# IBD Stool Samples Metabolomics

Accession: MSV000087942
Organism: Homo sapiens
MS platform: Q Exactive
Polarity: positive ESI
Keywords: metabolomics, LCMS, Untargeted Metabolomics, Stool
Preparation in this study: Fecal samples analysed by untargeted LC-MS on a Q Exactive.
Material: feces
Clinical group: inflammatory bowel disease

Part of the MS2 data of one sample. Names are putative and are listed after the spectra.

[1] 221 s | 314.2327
+++ (above 40% of base peak) at m/z 314.2329 [precursor] / 85.0286 [C4H5O2+].
++ (10-40%) at m/z 255.1594 [C14H23O4+ loss of C3H9N].
+ (below 10%) at m/z 297.1227 / 287.1396 / 269.1284 / 256.1623 / 255.1132 / 227.1182 / 212.2017 / 171.1380 / 157.0498 [C7H9O4+] / 153.1277 [C10H17O+] / 144.1023 / 135.1171 / 86.0965 [C5H12N+] / 86.0319 / 81.0700 / 73.0287 / 69.0702 [C5H9+] / 60.0813 [C3H10N+].
[2] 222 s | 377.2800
+++ (above 40% of base peak) at m/z 377.2803 [precursor] / 359.2695 [C22H35N2O2+ loss of H2O] / 342.2428 [C22H32NO2+ loss of H2O + NH3] / 72.0811 [C4H10N+].
++ (10-40%) at m/z 360.2727 / 343.2472 / 261.1830 / 243.1746 [C17H23O+] / 225.1636 / 207.1021 [C12H15O3+] / 201.0916 [C13H13O2+] / 151.0757 [C9H11O2+] / 147.0809 [C10H11O+] / 121.1014 [C9H13+] / 109.1015 [C8H13+] / 107.0858 [C8H11+] / 95.0856 [C7H11+] / 93.0699 [C7H9+] / 81.0700 [C6H9+] / 79.0545 [C6H7+] / 70.0655 [C4H8N+] / 67.0546 [C5H7+].
[3] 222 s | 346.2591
+++ (above 40% of base peak) at m/z 275.2008 [C18H27O2+ loss of H9NO3] / 243.1494 / 195.1386 / 173.1176 [C9H17O3+] / 133.1015 [C10H13+] / 107.0857 [C8H11+] / 81.0701 [C6H9+].
++ (10-40%) at m/z 303.1708 / 293.2112 [C18H29O3+ loss of 2 H2O + NH3] / 213.1488 [C12H21O3+] / 159.1169 [C12H15+] / 155.1070 [C9H15O2+] / 149.1328 [C11H17+] / 147.1172 [C11H15+] / 135.1171 [C10H15+] / 121.1016 [C9H13+] / 109.1014 [C8H13+] / 105.0702 [C8H9+] / 95.0856 [C7H11+] / 93.0700 [C7H9+] / 69.0703 [C5H9+] / 67.0546 [C5H7+].
[4] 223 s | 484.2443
+++ (above 40% of base peak) at m/z 359.1605 [C19H23N2O5+].
++ (10-40%) at m/z 383.3506 / 360.1639 / 331.1651 [C18H23N2O4+] / 180.1022 [C10H14NO2+] / 166.0865 [C9H12NO2+].
+ (below 10%) at m/z 385.3580 / 384.3535 / 359.1835 / 332.1684 / 313.1548 / 303.1706 [C17H23N2O3+] / 299.1385 / 291.1719 / 271.1439 [C16H19N2O2+] / 194.0817 [C10H12NO3+] / 152.0707 [C8H10NO2+] / 130.0657 / 119.0858 / 110.0603 / 91.8900 / 81.0702.
[5] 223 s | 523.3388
+++ (above 40% of base peak) at m/z 337.2530 / 133.0612 [C4H9N2O3+].
++ (10-40%) at m/z 469.3060 [C28H41N2O4+ loss of 3 H2O] / 452.2802 [C28H38NO4+ loss of H9NO3] / 338.2556 / 319.2422 / 295.2067 / 227.1436 [C16H19O+] / 209.1331 [C16H17+] / 107.0856 [C8H11+] / 95.0858 [C7H11+] / 88.0396 [C3H6NO2+] / 87.0554 [C3H7N2O+].
+ (below 10%) at m/z 470.3101 / 255.1753 [C18H23O+] / 227.1800 [C17H23+] / 225.1646 [C17H21+] / 213.1646 [C16H21+] / 199.1492 [C15H19+] / 145.1019 [C11H13+] / 119.0860 [C9H11+] / 91.8888.
[6] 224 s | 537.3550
+++ (above 40% of base peak) at m/z 337.2527 / 147.0767 [C5H11N2O3+] / 130.0502 [C5H8NO3+] / 129.0661 [C5H9N2O2+].
++ (10-40%) at m/z 484.3253 / 483.3217 [C29H43N2O4+ loss of 3 H2O] / 338.2562 / 320.2455 / 319.2421 / 227.1433 [C16H19O+] / 209.1328 [C16H17+] / 101.0712 [C4H9N2O+] / 84.0445 [C4H6NO+].
+ (below 10%) at m/z 501.3322 [C29H45N2O5+ loss of 2 H2O] / 227.1793 [C17H23+] / 223.1482 [C17H19+] / 213.1644 [C16H21+] / 199.1489 [C15H19+] / 109.1014 / 95.0856 [C7H11+] / 83.0606 [C4H7N2+] / 81.0701.
[7] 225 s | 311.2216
+++ (above 40% of base peak) at m/z 293.2113 [C18H29O3+ loss of H2O] / 275.2008 [C18H27O2+ loss of 2 H2O] / 121.1015 [C9H13+] / 85.0286 [C4H5O2+] / 81.0701 [C6H9+].
++ (10-40%) at m/z 294.2151 / 253.1436 [C14H21O4+ loss of C4H10] / 169.1224 [C10H17O2+] / 167.1068 [C10H15O2+] / 156.0769 / 153.0912 [C9H13O2+] / 151.1117 [C10H15O+] / 147.1172 [C11H15+] / 135.1172 [C10H15+] / 133.1015 [C10H13+] / 123.1171 [C9H15+] / 119.0858 [C9H11+] / 109.1014 [C8H13+] / 107.0858 [C8H11+] / 95.0856 [C7H11+] / 93.0700 [C7H9+] / 67.0546 [C5H7+].
[8] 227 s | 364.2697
+++ (above 40% of base peak) at m/z 293.2113 [C18H29O3+ loss of H9NO3] / 275.2009 [C18H27O2+ loss of H11NO4].
++ (10-40%) at m/z 311.2219 [C18H31O4+ loss of 2 H2O + NH3] / 294.2147 / 276.2040 / 109.1015 [C8H13+] / 81.0701 [C6H9+].
+ (below 10%) at m/z 312.2261 / 265.2172 [C17H29O2+ loss of CH9NO4] / 257.1907 / 239.1801 / 173.1176 [C9H17O3+] / 167.1073 [C10H15O2+] / 153.0916 [C9H13O2+] / 147.1173 [C11H15+] / 145.1017 [C11H13+] / 133.1013 [C10H13+] / 121.1017 [C9H13+] / 119.0860 [C9H11+] / 107.0857 [C8H11+] / 95.0856 [C7H11+] / 67.0547 [C5H7+].
[9] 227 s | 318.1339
+++ (above 40% of base peak) at m/z 201.0552 [C12H9O3+].
++ (10-40%) at m/z 274.1440 [C16H20NO3+ loss of CO2] / 229.1337 / 202.0586.
+ (below 10%) at m/z 318.1340 [precursor] / 300.1433 / 299.1397 / 289.1549 / 271.1443 / 257.1283 / 230.1370 / 173.0601 / 171.0442 [C11H7O2+] / 161.1327 / 143.0497 [C10H7O+] / 123.0444 [C7H7O2+] / 115.0544 / 107.0858 / 95.0856 [C7H11+] / 84.0809 / 81.0701 [C6H9+] / 69.0702.
[10] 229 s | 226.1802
+++ (above 40% of base peak) at m/z 226.1803 [precursor] / 180.1750 [C12H22N+ loss of CH2O2] / 100.1122 [C6H14N+].
++ (10-40%) at m/z 209.1653 / 209.1540 [C13H21O2+ loss of NH3] / 208.1702 [C13H22NO+ loss of H2O] / 198.1859 [C12H24NO+ loss of CO] / 163.1482 [C12H19+ loss of CH5NO2] / 121.1014 [C9H13+] / 107.0856 [C8H11+] / 97.1013 [C7H13+] / 97.0649 [C6H9O+] / 95.0856 [C7H11+] / 93.0699 [C7H9+] / 90.9767 / 83.0857 [C6H11+] / 81.0701 [C6H9+] / 69.0702 [C5H9+] / 55.0548 [C4H7+].
+ (below 10%) at m/z 181.1590 [C12H21O+ loss of CH3NO] / 109.1014 [C8H13+] / 57.0704 [C4H9+].
[11] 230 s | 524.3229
+++ (above 40% of base peak) at m/z 470.2905 [C28H40NO5+ loss of 3 H2O] / 337.2531 / 319.2421 / 134.0452 [C4H8NO4+ (piece *NC(CC(=O)O)C(=O)O)].
++ (10-40%) at m/z 471.2935 / 338.2558 / 237.1631 / 227.1431 [C16H19O+] / 216.0870 [C9H14NO5+ (piece *C(C)CCC(=O)NC(CC(=O)O)C(=O)O)] / 213.1642 [C16H21+] / 211.1489 [C16H19+] / 209.1327 [C16H17+] / 199.1488 [C15H19+] / 161.1326 [C12H17+] / 159.1172 [C12H15+] / 121.1016 / 119.0858 [C9H11+] / 116.0346 [C4H6NO3+] / 109.1014 / 107.0857 [C8H11+] / 88.0395 [C3H6NO2+] / 81.0701.
[12] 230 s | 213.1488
+++ (above 40% of base peak) at m/z 149.1327 [C11H17+ loss of CH2O2 + H2O] / 93.0700 [C7H9+] / 81.0701 [C6H9+] / 67.0546 [C5H7+].
++ (10-40%) at m/z 195.1386 [C12H19O2+ loss of H2O] / 159.1170 [C12H15+ loss of 3 H2O] / 135.1172 [C10H15+ loss of C2H6O3] / 133.1015 [C10H13+ loss of C2H8O3] / 131.0859 [C10H11+ loss of C2H10O3] / 121.1014 [C9H13+ loss of C3H8O3] / 117.0701 [C9H9+ loss of C3H12O3] / 111.0807 [C7H11O+] / 107.0857 [C8H11+] / 97.0649 [C6H9O+] / 95.0856 [C7H11+] / 91.0543 [C7H7+] / 83.0857 [C6H11+] / 79.0545 [C6H7+] / 69.0702 [C5H9+] / 55.0548 [C4H7+].
+ (below 10%) at m/z 177.1277 [C12H17O+ loss of 2 H2O] / 88.0758.
[13] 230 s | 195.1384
+++ (above 40% of base peak) at m/z 135.1172 [C10H15+ loss of C2H4O2] / 133.1016 [C10H13+ loss of C2H6O2] / 93.0700 [C7H9+] / 81.0701 [C6H9+] / 67.0546 [C5H7+].
++ (10-40%) at m/z 195.1386 [precursor] / 177.1278 [C12H17O+ loss of H2O] / 159.1170 [C12H15+ loss of 2 H2O] / 149.9619 / 149.1328 [C11H17+ loss of CH2O2] / 131.0860 [C10H11+ loss of C2H8O2] / 121.1015 [C9H13+ loss of C3H6O2] / 117.0702 [C9H9+ loss of C3H10O2] / 107.0857 [C8H11+ loss of C4H8O2] / 97.0649 [C6H9O+ loss of C6H10O] / 95.0857 [C7H11+] / 91.0543 [C7H7+] / 89.0598 / 83.0857 [C6H11+] / 79.0545 [C6H7+] / 69.0702 [C5H9+].
+ (below 10%) at m/z 81.0337 [C5H5O+].
[14] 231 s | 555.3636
+++ (above 40% of base peak) at m/z 484.3061 [C29H42NO5+ loss of H9NO3] / 337.2529 / 148.0607 [C5H10NO4+] / 130.0503 [C5H8NO3+].
++ (10-40%) at m/z 502.3165 [C29H44NO6+ loss of 2 H2O + NH3] / 319.2425 / 295.2059 [C21H27O+] / 230.1020 [C10H16NO5+] / 227.1431 [C16H19O+] / 209.1332 [C16H17+] / 159.1168 [C12H15+] / 147.1177 [C11H15+] / 145.1014 [C11H13+] / 133.1016 [C10H13+] / 125.0965 [C8H13O+] / 120.0660 [C4H10NO3+] / 109.1015 [C8H13+] / 107.0857 [C8H11+] / 102.0551 [C4H8NO2+] / 91.8887 / 84.0444 [C4H6NO+] / 81.0701 [C6H9+].
[15] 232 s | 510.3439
+++ (above 40% of base peak) at m/z 456.3105 [C28H42NO4+ loss of 3 H2O] / 337.2527 / 120.0658 [C4H10NO3+].
++ (10-40%) at m/z 457.3134 / 338.2561 / 319.2423 / 227.1432 [C16H19O+] / 213.1642 [C16H21+] / 209.1329 [C16H17+] / 102.0551 [C4H8NO2+] / 74.0604.
+ (below 10%) at m/z 227.1793 [C17H23+] / 202.1079 [C9H16NO4+] / 199.1489 [C15H19+] / 159.1170 [C12H15+] / 157.1013 [C12H13+] / 147.1172 [C11H15+] / 145.1015 [C11H13+] / 107.0856 [C8H11+] / 105.0700 [C8H9+] / 81.0701 / 56.0500.
[16] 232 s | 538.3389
+++ (above 40% of base peak) at m/z 337.2527 / 148.0607 [C5H10NO4+] / 130.0503 [C5H8NO3+].
++ (10-40%) at m/z 485.3086 / 484.3062 [C29H42NO5+ loss of 3 H2O] / 338.2560 / 319.2423 / 230.1022 [C10H16NO5+] / 227.1431 [C16H19O+] / 213.1640 [C16H21+] / 209.1329 [C16H17+] / 102.0551 [C4H8NO2+] / 85.0285 / 84.0445 [C4H6NO+].
+ (below 10%) at m/z 502.3166 [C29H44NO6+ loss of 2 H2O] / 320.2454 / 227.1798 [C17H23+] / 211.1484 [C16H19+] / 161.1325 [C12H17+] / 159.1169 [C12H15+] / 119.0857 [C9H11+] / 107.0858 [C8H11+].
[17] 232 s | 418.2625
+++ (above 40% of base peak) at m/z 294.1364 / 179.1434 [C12H19O+] / 173.1176 [C9H17O3+] / 161.1326 [C12H17+] / 155.1069 [C9H15O2+] / 122.0273 [C3H8NO2S+] / 109.1014 [C8H13+].
++ (10-40%) at m/z 279.2328 [C18H31O2+] / 201.1125 [C10H17O4+] / 162.1362 / 137.1329 [C10H17+] / 135.1170 [C10H15+] / 133.1016 [C10H13+] / 129.0550 [C6H9O3+] / 119.0857 [C9H11+] / 95.0856 [C7H11+] / 83.0857 [C6H11+] / 81.0701 [C6H9+] / 69.0702 [C5H9+] / 67.0546 [C5H7+] / 55.0547 [C4H7+].
+ (below 10%) at m/z 295.1412.
[18] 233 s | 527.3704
+++ (above 40% of base peak) at m/z 456.3111 [C28H42NO4+ loss of H9NO3] / 337.2531 / 319.2416 / 120.0658 [C4H10NO3+].
++ (10-40%) at m/z 492.3316 [C28H46NO6+ loss of H2O + NH3] / 474.3221 [C28H44NO5+ loss of 2 H2O + NH3] / 473.3095 / 457.3153 / 338.2566 / 320.2451 / 227.1439 [C16H19O+] / 225.1639 [C17H21+] / 213.1644 [C16H21+] / 209.1332 [C16H17+] / 202.1086 [C9H16NO4+] / 185.1331 [C14H17+] / 161.1326 [C12H17+] / 159.1171 [C12H15+] / 107.0855 [C8H11+] / 102.0553 [C4H8NO2+] / 81.0702 [C6H9+] / 74.0605 [C3H8NO+].
[19] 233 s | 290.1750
+++ (above 40% of base peak) at m/z 290.1751 [precursor] / 137.0601 [C8H9O2+].
++ (10-40%) at m/z 86.0965 [C5H12N+].
+ (below 10%) at m/z 226.1803 / 166.0865 [C9H12NO2+] / 163.0754 [C10H11O2+] / 154.1229 [C9H16NO+] / 138.0917 [C8H12NO+] / 138.0634 / 131.0495 / 112.0759 [C6H10NO+] / 87.0999 / 84.0809 / 72.0811.
[20] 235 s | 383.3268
+++ (above 40% of base peak) at m/z 365.3164 [C22H41N2O2+ loss of H2O] / 348.2899 [C22H38NO2+ loss of H2O + NH3] / 72.0811 [C4H10N+].
++ (10-40%) at m/z 366.3197 / 349.2933 / 95.0856 [C7H11+] / 81.0701 [C6H9+] / 70.0655 [C4H8N+].
+ (below 10%) at m/z 304.1908 / 135.1172 [C10H15+] / 133.1015 / 121.1014 [C9H13+] / 119.0858 / 109.1013 [C8H13+] / 107.0856 [C8H11+] / 98.0601 / 93.0699 [C7H9+] / 79.0545 / 73.0651 [C4H9O+] / 69.0702 / 67.0546 [C5H7+] / 55.0547 [C4H7+].
[21] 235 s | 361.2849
+++ (above 40% of base peak) at m/z 361.2852 [precursor] / 344.2589 [C22H34NO2+ loss of NH3] / 72.0811 [C4H10N+].
++ (10-40%) at m/z 345.2626 / 301.1546 / 290.2121 [C18H28NO2+ loss of C4H9N] / 273.1852 [C18H25O2+ loss of C4H12N2] / 245.1900 [C17H25O+] / 203.1073 [C13H15O2+] / 185.0969 [C13H13O+] / 177.0916 [C11H13O2+] / 175.0758 [C11H11O2+] / 168.1386 [C10H18NO+] / 163.0753 [C10H11O2+] / 161.0965 [C11H13O+] / 147.0807 [C10H11O+] / 123.1171 [C9H15+] / 123.0444 [C7H7O2+] / 85.0286 [C4H5O2+] / 81.0701 [C6H9+] / 69.0703 [C5H9+] / 67.0546 [C5H7+].
[22] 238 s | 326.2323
+++ (above 40% of base peak) at m/z 132.1023 [C6H14NO2+] / 86.0965 [C5H12N+].
++ (10-40%) at m/z 326.2328 [precursor] / 308.2224 [C18H30NO3+ loss of H2O] / 291.1231 / 177.1273 [C12H17O+] / 149.1330 [C11H17+] / 135.1172 [C10H15+] / 133.1015 [C10H13+] / 107.0857 [C8H11+] / 93.0700 [C7H9+] / 91.8889 / 85.0285 [C4H5O2+].
+ (below 10%) at m/z 309.1341 / 280.2277 [C17H30NO2+ loss of CH2O2] / 262.2173 [C17H28NO+ loss of CH2O2 + H2O] / 231.1020 / 128.1075 [C7H14NO+] / 95.0858 [C7H11+] / 83.0495 [C5H7O+] / 81.0702 [C6H9+] / 79.0546 [C6H7+].
[23] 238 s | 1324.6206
+++ (above 40% of base peak) at m/z 189.0762 [C8H13O5+] / 171.0654 [C8H11O4+] / 111.0442 [C6H7O2+] / 85.0285 [C4H5O2+] / 83.0493 [C5H7O+].
++ (10-40%) at m/z 317.1232 [C14H21O8+] / 221.0810 / 129.0549 / 71.0495 [C4H7O+].
+ (below 10%) at m/z 457.3314 [C29H45O4+] / 335.1341 [C14H23O9+] / 257.1024 / 239.0914 / 187.1484 / 157.0497 / 147.0655 / 127.0394 / 112.0477 / 97.0286 / 69.0338 / 57.0339 / 55.0547 [C4H7+].
[24] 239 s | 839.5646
+++ (above 40% of base peak) at m/z 432.2797 / 431.2770 [C24H40NaO5+] / 429.2622 [C24H38NaO5+].
++ (10-40%) at m/z 435.2350 [C22H36NaO7+] / 430.2652 / 305.1502.
+ (below 10%) at m/z 838.0361 / 733.7446 / 638.7458 / 563.8218 / 549.5217 [C34H70NaO3+] / 433.2833 / 362.7711 / 287.1390 / 172.0844 / 110.1030 / 71.9818 / 57.9975.
[25] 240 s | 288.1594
+++ (above 40% of base peak) at m/z 288.1595 [precursor] / 203.0708 [C12H11O3+ loss of C5H11N].
++ (10-40%) at m/z 204.0740 / 137.0601 [C8H9O2+].
+ (below 10%) at m/z 175.0757 [C11H11O2+] / 171.0443 / 160.0520 / 152.1072 / 143.0495 / 112.0759 [C6H10NO+] / 86.0966 / 84.0809 / 69.0703.

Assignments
1 (314.2327): [M+H]+ of CAR 10:1, C17H31NO4 (rule-based lipid annotation).
2 (377.2800): C22H37N2O3+; most likely C22H36N2O3 as [M+H]+. No structure assigned.
3 (346.2591): C18H36NO5+; most likely C18H32O5 as [M+NH4]+. No structure assigned.
4 (484.2443): C26H34N3O6+; most likely C26H33N3O6 as [M+H]+. No structure assigned.
5 (523.3388): [M+H]+ of C28H46N2O7. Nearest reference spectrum Asn-CA, CC(CCC(=O)NC(CC(N)=O)C(=O)O)C1CCC2C3C(O)CC4CC(O)CCC4(C)C3CC(O)C12C; the fit is partial, so an isomer is as likely. The spectrum does not separate it from Asn-aMCA (CC(CCC(=O)NC(CC(N)=O)C(=O)O)C1CCC2C3C(O)C(O)C4CC(O)CCC4(C)C3CCC12C).
6 (537.3550): C29H48N2O7, seen as [M+H]+. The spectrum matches Gln-CA, CC(CCC(=O)NC(CCC(N)=O)C(=O)O)C1CCC2C3C(O)CC4CC(O)CCC4(C)C3CC(O)C12C (MSI level 2). The spectrum does not separate it from Gln-aMCA (CC(CCC(=O)NC(CCC(N)=O)C(=O)O)C1CCC2C3C(O)C(O)C4CC(O)CCC4(C)C3CCC12C).
7 (311.2216): Ion formula C18H31O4+; adduct and structure open.
8 (364.2697): C18H38NO6+; most likely C18H34O6 as [M+NH4]+. No structure assigned.
Candidates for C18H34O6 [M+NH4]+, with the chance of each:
  46% Phloionic acid, O=C(O)CCCCCCCC(O)C(O)CCCCCCCC(=O)O
  54% other
9 (318.1339): C17H20NO5+; most likely C17H19NO5 as [M+H]+. No structure assigned.
Candidates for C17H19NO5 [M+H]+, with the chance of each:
  23% CC(C)C(NC(=O)C=CC=Cc1ccc2c(c1)OCO2)C(=O)O
  6% CC(CCNC(=O)C=CC=Cc1ccc2c(c1)OCO2)C(=O)O (in silico)
  71% other
10 (226.1802): Ion formula C13H24NO2+; adduct and structure open.
11 (524.3229): C28H45NO8, seen as [M+H]+. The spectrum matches Asp-CA, CC(CCC(=O)NC(CC(=O)O)C(=O)O)C1CCC2C3C(O)CC4CC(O)CCC4(C)C3CC(O)C12C (MSI level 2).
12 (213.1488): Ion formula C12H21O3+; adduct and structure open.
13 (195.1384): Ion formula C12H19O2+; adduct and structure open.
14 (555.3636): C29H51N2O8+; most likely C29H47NO8 as [M+NH4]+. No structure assigned.
Candidates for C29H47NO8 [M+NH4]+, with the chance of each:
  28% Glu-CA, CC(CCC(=O)NC(CCC(=O)O)C(=O)O)C1CCC2C3C(O)CC4CC(O)CCC4(C)C3CC(O)C12C
  12% Glu-aMCA, CC(CCC(=O)NC(CCC(=O)O)C(=O)O)C1CCC2C3C(O)C(O)C4CC(O)CCC4(C)C3CCC12C (in silico)
  60% other
15 (510.3439): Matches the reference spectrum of Thr-CA. Formula C28H47NO7, ion [M+H]+, structure CC(O)C(NC(=O)CCC(C)C1CCC2C3C(O)CC4CC(O)CCC4(C)C3CC(O)C12C)C(=O)O. Alternative with the same formula: Thr-bMCA (CC(O)C(NC(=O)CCC(C)C1CCC2C3C(O)C(O)C4CC(O)CCC4(C)C3CCC12C)C(=O)O).
16 (538.3389): Level 2: Glu-CA | C29H47NO8 | [M+H]+ | CC(CCC(=O)NC(CCC(=O)O)C(=O)O)C1CCC2C3C(O)CC4CC(O)CCC4(C)C3CC(O)C12C The isomer Glu-aMCA (CC(CCC(=O)NC(CCC(=O)O)C(=O)O)C1CCC2C3C(O)C(O)C4CC(O)CCC4(C)C3CCC12C) fits about as well.
17 (418.2625): C21H40NO5S+; most likely C21H39NO5S as [M+H]+. No structure assigned.
18 (527.3704): C28H51N2O7+; most likely C28H47NO7 as [M+NH4]+. No structure assigned.
Candidates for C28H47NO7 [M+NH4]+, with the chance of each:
  18% Thr-CA, CC(O)C(NC(=O)CCC(C)C1CCC2C3C(O)CC4CC(O)CCC4(C)C3CC(O)C12C)C(=O)O
  10% Thr-bMCA, CC(O)C(NC(=O)CCC(C)C1CCC2C3C(O)C(O)C4CC(O)CCC4(C)C3CCC12C)C(=O)O (in silico)
  72% other
19 (290.1750): Ion formula C17H24NO3+; adduct and structure open.
20 (383.3268): C22H43N2O3+; most likely C22H42N2O3 as [M+H]+. No structure assigned.
21 (361.2849): Ion formula C22H37N2O2+; adduct and structure open.
22 (326.2323): Ion formula C18H32NO4+; adduct and structure open.
Candidates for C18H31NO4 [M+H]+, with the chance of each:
  21% N-<9,10-dihydrojasmonoyl>-(S)-isoleucine, CCCCCC1C(=O)CCC1CC(=O)NC(C(=O)O)C(C)CC
  79% other
23 (1324.6206): Tentative: Herniariasaponin 7 (C61H94O30, [M+NH4]+), CC(=O)OC1C(C)OC(OC(=O)C23CCC(C)(C)CC2C2=CCC4C5(C)CC(O)C(OC6OC(C(=O)O)C(O)C(O)C6O)C(C)(C(=O)O)C5CCC4(C)C2(C)CC3)C(OC2OC(C)C(O)C(OC3OC(CO)C(O)C(O)C3O)C2O)C1OC1OCC(O)(CO)C1O, or a close isomer.
24 (839.5646): Ion formula C48H80NaO10+; adduct and structure open.
25 (288.1594): Ion formula C17H22NO3+; adduct and structure open. Likely class: Phenols.
